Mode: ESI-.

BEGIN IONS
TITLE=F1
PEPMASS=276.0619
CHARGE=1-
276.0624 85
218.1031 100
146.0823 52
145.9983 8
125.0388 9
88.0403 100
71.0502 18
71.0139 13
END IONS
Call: The ion is C9H16ClNNaO5-. This ion alone may not settle the call. Confidence 0.98. Observed at 3.4 min. Energy setting: 57.
Peaks:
- 71.0139 = C3H3O2-
- 71.0502 = C4H7O-
- 88.0403 = C3H6NO2-
- 145.9983 = C3H6ClNNaO2-
- 146.0823 = C6H12NO3-
- 218.1031 = C9H16NO5- (loss of ClNa)
- 276.0624 = precursor

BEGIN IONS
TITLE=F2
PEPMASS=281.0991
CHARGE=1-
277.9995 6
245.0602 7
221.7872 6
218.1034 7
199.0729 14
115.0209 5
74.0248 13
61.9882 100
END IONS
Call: Tentative composition C9H17N2O8-. Confidence 0.72. Observed at 3.4 min. Energy setting: 57.
Peaks:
- 74.0248 = C2H4NO2-
- 199.0729 = C8H11N2O4- (loss of CH6O4)

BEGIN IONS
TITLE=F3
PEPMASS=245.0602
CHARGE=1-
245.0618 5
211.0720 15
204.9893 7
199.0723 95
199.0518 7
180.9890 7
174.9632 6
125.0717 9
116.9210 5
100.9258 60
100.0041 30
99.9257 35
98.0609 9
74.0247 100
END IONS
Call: The ion is C9H13N2O4S-. Likely class: Carboxylic acids and derivatives. Confidence 0.98. Observed at 3.4 min. Energy setting: 57.
Peaks:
- 74.0247 = C2H4NO2-
- 98.0609 = C5H8NO-
- 100.0041 = C3H2NO3-
- 125.0717 = C6H9N2O-
- 199.0723 = C8H11N2O4- (loss of CH2S)
- 211.0720 = C9H11N2O4- (loss of H2S)
- 245.0618 = precursor

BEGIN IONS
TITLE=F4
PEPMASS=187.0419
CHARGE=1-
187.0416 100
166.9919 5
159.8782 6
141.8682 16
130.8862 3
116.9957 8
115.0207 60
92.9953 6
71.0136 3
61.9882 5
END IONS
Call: Unknown. Observed at 4.0 min. Energy setting: 57.

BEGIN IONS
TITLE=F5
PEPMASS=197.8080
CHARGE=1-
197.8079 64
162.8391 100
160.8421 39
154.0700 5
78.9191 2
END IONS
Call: No confident match or formula. Observed at 4.1 min. Energy setting: 57.

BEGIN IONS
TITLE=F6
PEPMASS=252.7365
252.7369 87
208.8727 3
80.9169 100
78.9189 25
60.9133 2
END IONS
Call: Not annotated. Observed at 4.2 min. Energy setting: 57.

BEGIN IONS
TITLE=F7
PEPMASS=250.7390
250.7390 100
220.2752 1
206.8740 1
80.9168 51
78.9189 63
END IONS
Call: No confident match or formula. Observed at 4.3 min. Energy setting: 57.

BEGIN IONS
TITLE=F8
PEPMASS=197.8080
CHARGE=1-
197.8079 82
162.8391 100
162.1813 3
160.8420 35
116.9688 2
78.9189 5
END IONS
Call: No annotation. Observed at 4.3 min. Energy setting: 57.

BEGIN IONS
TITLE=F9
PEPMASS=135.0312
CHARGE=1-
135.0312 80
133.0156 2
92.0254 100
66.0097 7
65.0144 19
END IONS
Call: The ion is C5H3N4O-. Likely class: Imidazopyrimidines. Confidence 1.00. Observed at 4.9 min. Energy setting: 57.
Peaks:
- 65.0144 = C3HN2- (loss of C2H2N2O)
- 92.0254 = C4H2N3- (loss of HNCO)
- 135.0312 = precursor

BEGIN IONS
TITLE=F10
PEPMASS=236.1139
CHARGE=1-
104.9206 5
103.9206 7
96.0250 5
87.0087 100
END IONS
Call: The ion is C9H18NO6-. Confidence 0.94. Observed at 5.2 min. Energy setting: 57.
Peaks:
- 87.0087 = C3H3O3-

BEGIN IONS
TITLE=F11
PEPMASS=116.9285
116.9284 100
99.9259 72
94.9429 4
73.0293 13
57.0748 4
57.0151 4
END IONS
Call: Not annotated. Observed at 5.2 min. Energy setting: 57.

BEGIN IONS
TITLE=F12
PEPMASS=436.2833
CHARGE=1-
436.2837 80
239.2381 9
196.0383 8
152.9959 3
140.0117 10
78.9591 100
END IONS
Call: Ion C21H43NO6P-, likely [M-H]- of C21H44NO6P; structure open. Confidence 1.00. Observed at 5.3 min. Energy setting: 57.
Peaks:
- 78.9591 = O3P-
- 140.0117 = C2H7NO4P-
- 196.0383 = C5H11NO5P-
- 239.2381 = C16H31O-
- 436.2837 = precursor

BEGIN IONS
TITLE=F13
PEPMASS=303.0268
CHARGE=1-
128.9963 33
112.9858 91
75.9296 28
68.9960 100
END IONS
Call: The ion is C8H10F3N2O5S-. Likely class: Carboxylic acids and derivatives. This ion alone may not settle the call. Confidence 0.97. Observed at 5.4 min. Energy setting: 57.
Peaks:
- 68.9960 = CF3-

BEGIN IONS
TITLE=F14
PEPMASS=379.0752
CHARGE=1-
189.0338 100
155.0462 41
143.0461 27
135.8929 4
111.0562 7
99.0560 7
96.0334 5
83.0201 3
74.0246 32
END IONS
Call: The ion is C12H19N4O6S2-. Confidence 0.95. Observed at 5.4 min. Energy setting: 57.
Peaks:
- 74.0246 = C2H4NO2-
- 99.0560 = C4H7N2O-
- 111.0562 = C5H7N2O-
- 143.0461 = C5H7N2O3-
- 155.0462 = C6H7N2O3-
- 189.0338 = C6H9N2O3S-

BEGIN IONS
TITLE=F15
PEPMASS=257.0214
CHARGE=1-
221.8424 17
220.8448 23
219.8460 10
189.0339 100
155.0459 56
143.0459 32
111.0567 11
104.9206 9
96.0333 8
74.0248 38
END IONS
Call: Ion C7H10N2NaO5S-, likely [M-H+HCOONa]- of C6H10N2O3S; structure open. Likely class: Carboxylic acids and derivatives. This ion alone may not settle the call. Confidence 0.92. Observed at 5.4 min. Energy setting: 57.
Peaks:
- 74.0248 = C2H4NO2-
- 111.0567 = C5H7N2O-
- 143.0459 = C5H7N2O3-
- 155.0459 = C6H7N2O3-
- 189.0339 = C6H9N2O3S- (loss of CHNaO2)

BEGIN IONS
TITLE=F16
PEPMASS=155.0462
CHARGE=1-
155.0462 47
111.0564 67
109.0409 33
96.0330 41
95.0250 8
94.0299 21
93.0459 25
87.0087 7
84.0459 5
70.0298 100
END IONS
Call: The ion is C6H7N2O3-. Confidence 1.00. Observed at 5.4 min. Energy setting: 57.
Peaks:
- 70.0298 = C3H4NO- (loss of C3H3NO2)
- 84.0459 = C4H6NO- (loss of C2HNO2)
- 87.0087 = C3H3O3- (loss of C3H4N2)
- 93.0459 = C5H5N2- (loss of CH2O3)
- 94.0299 = C5H4NO- (loss of CH3NO2)
- 95.0250 = C4H3N2O- (loss of C2H4O2)
- 96.0330 = C4H4N2O-•
- 109.0409 = C5H5N2O- (loss of CH2O2)
- 111.0564 = C5H7N2O- (loss of CO2)
- 155.0462 = precursor

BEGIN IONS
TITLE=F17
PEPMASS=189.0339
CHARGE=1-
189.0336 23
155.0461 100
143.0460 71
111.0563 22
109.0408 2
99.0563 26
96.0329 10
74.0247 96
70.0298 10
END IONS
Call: The ion is C6H9N2O3S-. Likely class: Carboxylic acids and derivatives. Confidence 1.00. Possibly an in-source product of F15. Observed at 5.4 min. Energy setting: 57.
Peaks:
- 70.0298 = C3H4NO-
- 74.0247 = C2H4NO2-
- 96.0329 = C4H4N2O-•
- 99.0563 = C4H7N2O- (loss of C2H2O2S)
- 111.0563 = C5H7N2O- (loss of CH2O2S)
- 143.0460 = C5H7N2O3- (loss of CH2S)
- 155.0461 = C6H7N2O3- (loss of H2S)
- 189.0336 = precursor

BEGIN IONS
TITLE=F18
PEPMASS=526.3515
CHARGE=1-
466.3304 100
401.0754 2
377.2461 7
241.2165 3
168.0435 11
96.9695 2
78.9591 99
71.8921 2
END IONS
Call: The ion is C25H53NO8P-. Likely class: Glycerophospholipids. Confidence 0.98. Observed at 5.4 min. Energy setting: 57.
Peaks:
- 78.9591 = O3P-
- 168.0435 = C4H11NO4P-
- 377.2461 = C19H38O5P-
- 466.3304 = C23H49NO6P- (loss of C2H4O2)

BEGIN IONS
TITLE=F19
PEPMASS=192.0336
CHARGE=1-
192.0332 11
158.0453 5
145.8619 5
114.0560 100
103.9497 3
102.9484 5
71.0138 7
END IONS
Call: Ion C6H10NO4S-, likely [M-H]- of C6H11NO4S; structure open. Likely class: Carboxylic acids and derivatives. Confidence 1.00. Observed at 5.7 min. Energy setting: 57.
Peaks:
- 71.0138 = C3H3O2-
- 114.0560 = C5H8NO2- (loss of CH2O2S)
- 158.0453 = C6H8NO4- (loss of H2S)
- 192.0332 = precursor
Possible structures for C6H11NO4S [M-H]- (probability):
- 2-(1-carboxyethylamino)-3-sulfanylpropanoic acid, CC(NC(CS)C(=O)O)C(=O)O (0.16)
- 2-(2-sulfanylethylamino)butanedioic acid, O=C(O)CC(NCCS)C(=O)O (0.05)
- something else (0.79)

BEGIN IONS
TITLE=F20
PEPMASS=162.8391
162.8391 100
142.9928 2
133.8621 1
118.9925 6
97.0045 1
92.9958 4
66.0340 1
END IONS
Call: Not annotated. Observed at 5.7 min. Energy setting: 57.

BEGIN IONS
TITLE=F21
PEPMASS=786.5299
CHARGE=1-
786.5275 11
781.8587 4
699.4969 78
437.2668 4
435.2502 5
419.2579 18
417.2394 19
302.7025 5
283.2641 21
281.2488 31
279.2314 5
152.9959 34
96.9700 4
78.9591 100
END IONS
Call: Head-group and chain ions give phosphatidylserine: PS 18:1_18:1, C42H78NO10P, [M-H]-. Observed at 5.8 min. Energy setting: 57.
Peaks:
- 78.9591 = O3P-
- 96.9700 = H2O4P-
- 152.9959 = C3H6O5P-
- 281.2488 = C18H33O2-
- 283.2641 = C18H35O2-
- 435.2502 = C21H40O7P-
- 437.2668 = C21H42O7P-
- 699.4969 = C39H72O8P- (loss of C3H5NO2)
- 786.5275 = precursor

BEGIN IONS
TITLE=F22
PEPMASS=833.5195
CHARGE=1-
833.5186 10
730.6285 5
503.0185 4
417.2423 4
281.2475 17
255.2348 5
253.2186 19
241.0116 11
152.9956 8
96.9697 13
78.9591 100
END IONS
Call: Ion C43H78O13P-, likely [M-H]- of C43H79O13P; structure open. Likely class: Glycerophospholipids. Confidence 0.96. Observed at 5.9 min. Energy setting: 57.
Peaks:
- 78.9591 = O3P-
- 96.9697 = H2O4P-
- 152.9956 = C3H6O5P-
- 241.0116 = C6H10O8P-
- 281.2475 = C18H33O2-
- 833.5186 = precursor

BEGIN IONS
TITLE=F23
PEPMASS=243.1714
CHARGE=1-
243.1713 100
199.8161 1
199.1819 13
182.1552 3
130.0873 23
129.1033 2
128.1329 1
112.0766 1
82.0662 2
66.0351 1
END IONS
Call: The ion is C12H23N2O3-. Likely class: Carboxylic acids and derivatives. Confidence 1.00. Observed at 6.0 min. Energy setting: 57.
Peaks:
- 82.0662 = C5H8N-
- 129.1033 = C6H13N2O-
- 130.0873 = C6H12NO2-
- 182.1552 = C11H20NO- (loss of CH3NO2)
- 199.1819 = C11H23N2O- (loss of CO2)
- 243.1713 = precursor

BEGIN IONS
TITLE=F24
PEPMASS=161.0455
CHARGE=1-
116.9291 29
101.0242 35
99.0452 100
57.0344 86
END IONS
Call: The ion is C6H9O5-. Likely class: Fatty Acyls. Confidence 1.00. Observed at 6.1 min. Energy setting: 57.
Peaks:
- 57.0344 = C3H5O-
- 99.0452 = C5H7O2- (loss of CH2O3)
- 101.0242 = C4H5O3- (loss of C2H4O2)

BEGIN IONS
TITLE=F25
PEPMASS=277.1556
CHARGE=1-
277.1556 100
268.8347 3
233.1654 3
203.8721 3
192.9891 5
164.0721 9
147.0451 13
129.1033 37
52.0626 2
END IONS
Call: The ion is C15H21N2O3-. Likely class: Carboxylic acids and derivatives. Confidence 1.00. Observed at 6.2 min. Energy setting: 57.
Peaks:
- 129.1033 = C6H13N2O-
- 147.0451 = C9H7O2-
- 164.0721 = C9H10NO2-
- 233.1654 = C14H21N2O- (loss of CO2)
- 277.1556 = precursor

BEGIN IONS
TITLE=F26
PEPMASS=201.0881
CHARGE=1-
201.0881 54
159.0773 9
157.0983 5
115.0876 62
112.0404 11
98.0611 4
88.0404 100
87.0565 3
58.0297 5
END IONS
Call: The ion is C8H13N2O4-. Likely class: Carboxylic acids and derivatives. Confidence 0.95. Observed at 6.4 min. Energy setting: 57.
Peaks:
- 58.0297 = C2H4NO-
- 88.0404 = C3H6NO2-
- 98.0611 = C5H8NO-
- 112.0404 = C5H6NO2- (loss of C3H7NO2)
- 115.0876 = C5H11N2O- (loss of C3H2O3)
- 157.0983 = C7H13N2O2- (loss of CO2)
- 159.0773 = C6H11N2O3- (loss of C2H2O)
- 201.0881 = precursor

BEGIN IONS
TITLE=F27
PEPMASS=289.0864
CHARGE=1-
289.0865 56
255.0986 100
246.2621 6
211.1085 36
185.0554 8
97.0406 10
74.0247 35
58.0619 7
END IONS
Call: Ion C11H17N2O5S-, likely [M-H]- of C11H18N2O5S; structure open. Likely class: Carboxylic acids and derivatives. Confidence 0.99. Observed at 6.5 min. Energy setting: 57.
Peaks:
- 74.0247 = C2H4NO2-
- 97.0406 = C4H5N2O-
- 211.1085 = C10H15N2O3- (loss of CH2O2S)
- 255.0986 = C11H15N2O5- (loss of H2S)
- 289.0865 = precursor
Possible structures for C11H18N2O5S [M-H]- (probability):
- CC(=O)CCCC(=O)NC(CS)C(=O)NCC(=O)O (0.07)
- CC(C=O)CCC(=O)NC(CS)C(=O)NCC(=O)O (0.04)
- something else (0.89)

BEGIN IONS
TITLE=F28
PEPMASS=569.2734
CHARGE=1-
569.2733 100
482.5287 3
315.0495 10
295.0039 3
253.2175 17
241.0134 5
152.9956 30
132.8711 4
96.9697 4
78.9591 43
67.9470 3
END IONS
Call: The ion is C25H46O12P-. Likely class: Glycerophospholipids. Confidence 1.00. Observed at 6.5 min. Energy setting: 57.
Peaks:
- 78.9591 = O3P-
- 96.9697 = H2O4P-
- 152.9956 = C3H6O5P-
- 253.2175 = C16H29O2-
- 315.0495 = C9H16O10P-
- 569.2733 = precursor

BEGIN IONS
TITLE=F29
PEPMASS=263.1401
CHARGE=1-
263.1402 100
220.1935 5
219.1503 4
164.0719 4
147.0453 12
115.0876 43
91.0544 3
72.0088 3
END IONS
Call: [M-H]-, C14H20N2O3, CC(C)C(N)C(=O)NC(Cc1ccccc1)C(=O)O, Valylphenylalanine [level 2]. Compound class: Organic acids and derivatives / Carboxylic acids and derivatives. Observed at 6.5 min. Energy setting: 57.
Peaks:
- 91.0544 = C7H7- (*Cc1ccccc1)
- 115.0876 = C5H11N2O- (*NC(=O)C(N)C(C)C)
- 147.0453 = C9H7O2- (*C(Cc1ccccc1)C(=O)O)
- 164.0719 = C9H10NO2- (*NC(Cc1ccccc1)C(=O)O)
- 219.1503 = C13H19N2O- (loss of CO2)
- 263.1402 = precursor

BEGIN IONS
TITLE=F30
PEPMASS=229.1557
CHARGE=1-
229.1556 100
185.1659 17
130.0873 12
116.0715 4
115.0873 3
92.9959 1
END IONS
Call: The ion is C11H21N2O3-. Likely class: Carboxylic acids and derivatives. Confidence 1.00. Observed at 6.6 min. Energy setting: 57.
Peaks:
- 115.0873 = C5H11N2O-
- 116.0715 = C5H10NO2-
- 130.0873 = C6H12NO2- (loss of C5H9NO)
- 185.1659 = C10H21N2O- (loss of CO2)
- 229.1556 = precursor

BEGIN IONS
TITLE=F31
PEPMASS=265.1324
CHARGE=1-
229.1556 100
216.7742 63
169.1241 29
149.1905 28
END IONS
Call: Ion C11H22ClN2O3-, likely [M+Cl]- of C11H22N2O3; structure open. This ion alone may not settle the call. Confidence 0.93. Observed at 6.6 min. Energy setting: 57.
Peaks:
- 169.1241 = C10H17O2- (loss of CH5ClN2O)
- 229.1556 = C11H21N2O3- (loss of HCl)

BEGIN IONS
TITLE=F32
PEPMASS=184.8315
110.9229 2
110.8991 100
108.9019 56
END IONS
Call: Unassigned. Observed at 6.9 min. Energy setting: 57.

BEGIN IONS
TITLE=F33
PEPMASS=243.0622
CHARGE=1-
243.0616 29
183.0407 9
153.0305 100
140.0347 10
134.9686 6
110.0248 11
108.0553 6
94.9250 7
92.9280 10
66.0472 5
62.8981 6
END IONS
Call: Pseudouridine, O=c1[nH]cc(C2OC(CO)C(O)C2O)c(=O)[nH]1; C9H12N2O6, [M-H]-. No standard was run. Likely class: Nucleoside and nucleotide analogues. Confidence 0.92. Observed at 7.0 min. Energy setting: 57.
Peaks:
- 110.0248 = C5H4NO2-
- 140.0347 = C6H6NO3-
- 153.0305 = C6H5N2O3- (loss of C3H6O3)
- 183.0407 = C7H7N2O4- (loss of C2H4O2)
- 243.0616 = precursor
Possible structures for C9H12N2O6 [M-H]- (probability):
- Pseudouridine, O=c1[nH]cc(C2OC(CO)C(O)C2O)c(=O)[nH]1 (0.92)
- something else (0.08)

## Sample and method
Species: Homo sapiens; Rickettsia parkeri
Mass spectrometer: Thermo Q Exactive HF hybrid Orbitrap
Time: 4 days
Strain: A549
Material: A549 cells
Treatment: Rickettsia parkeri infection
Sample: genotype: Rickettsia parkeri & human
Data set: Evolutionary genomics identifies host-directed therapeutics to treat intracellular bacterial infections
